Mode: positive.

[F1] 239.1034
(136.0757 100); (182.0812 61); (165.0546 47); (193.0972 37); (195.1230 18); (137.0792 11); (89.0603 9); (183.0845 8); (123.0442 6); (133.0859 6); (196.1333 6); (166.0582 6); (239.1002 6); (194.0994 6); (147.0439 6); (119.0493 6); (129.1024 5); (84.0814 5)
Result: Level 2: Gly-Tyr | C11H14N2O4 | [M+H]+ | NCC(=O)NC(Cc1ccc(O)cc1)C(=O)O Isomers are not excluded. It comes off at 32 s.
Peak assignments: m/z 84.0814 C5H10N+; m/z 119.0493 C8H7O+; m/z 123.0442 C7H7O2+; m/z 136.0757 C8H10NO+ tyrosine immonium; m/z 147.0439 C9H7O2+ (loss of C2H8N2O2); m/z 165.0546 C9H9O3+ (*C(Cc1ccc(O)cc1)C(=O)O); m/z 182.0812 C9H12NO3+ (*NC(Cc1ccc(O)cc1)C(=O)O); m/z 193.0972 C10H13N2O2+ (loss of CH2O2); m/z 239.1002 C11H15N2O4+ precursor

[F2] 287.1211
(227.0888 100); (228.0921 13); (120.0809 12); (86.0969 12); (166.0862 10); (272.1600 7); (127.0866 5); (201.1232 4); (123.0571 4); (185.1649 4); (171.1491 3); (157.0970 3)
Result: The ion is C10H20N2NaO6+. Another ion of the same compound would help confirm this. Estimated probability 0.93. It comes off at 33 s.
Peak assignments: m/z 86.0969 C5H12N+; m/z 120.0809 C8H10N+; m/z 127.0866 C6H11N2O+; m/z 166.0862 C9H12NO2+; m/z 201.1232 C9H17N2O3+ (loss of CH3NaO3); m/z 227.0888 C9H16NaO5+ (loss of CH4N2O)

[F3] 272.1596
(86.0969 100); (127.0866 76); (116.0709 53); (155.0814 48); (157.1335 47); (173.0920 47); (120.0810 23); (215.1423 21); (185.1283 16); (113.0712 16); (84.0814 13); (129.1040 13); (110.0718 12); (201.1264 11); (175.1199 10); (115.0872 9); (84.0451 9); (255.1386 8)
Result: C12H22N3O4+; most likely C12H21N3O4 as [M+H]+. No structure assigned. Estimated probability 0.93. It comes off at 35 s.
Peak assignments: m/z 84.0451 C4H6NO+; m/z 84.0814 C5H10N+; m/z 86.0969 C5H12N+; m/z 110.0718 C5H8N3+; m/z 113.0712 C5H9N2O+; m/z 115.0872 C5H11N2O+; m/z 116.0709 C5H10NO2+; m/z 120.0810 C8H10N+; m/z 127.0866 C6H11N2O+; m/z 155.0814 C7H11N2O2+; m/z 157.1335 C8H17N2O+; m/z 173.0920 C7H13N2O3+ (loss of C5H9NO); m/z 185.1283 C9H17N2O2+ (loss of C3H5NO2); m/z 201.1264 C12H15N3+•

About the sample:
Source: Homo sapiens
Mass spectrometer: Q Exactive
Preparation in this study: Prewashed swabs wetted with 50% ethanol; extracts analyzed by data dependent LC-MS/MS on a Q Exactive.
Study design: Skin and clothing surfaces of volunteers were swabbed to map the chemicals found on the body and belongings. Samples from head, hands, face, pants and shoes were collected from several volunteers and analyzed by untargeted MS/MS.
Material: skin and surface swab
Extract: 50% ethanol swab
Study: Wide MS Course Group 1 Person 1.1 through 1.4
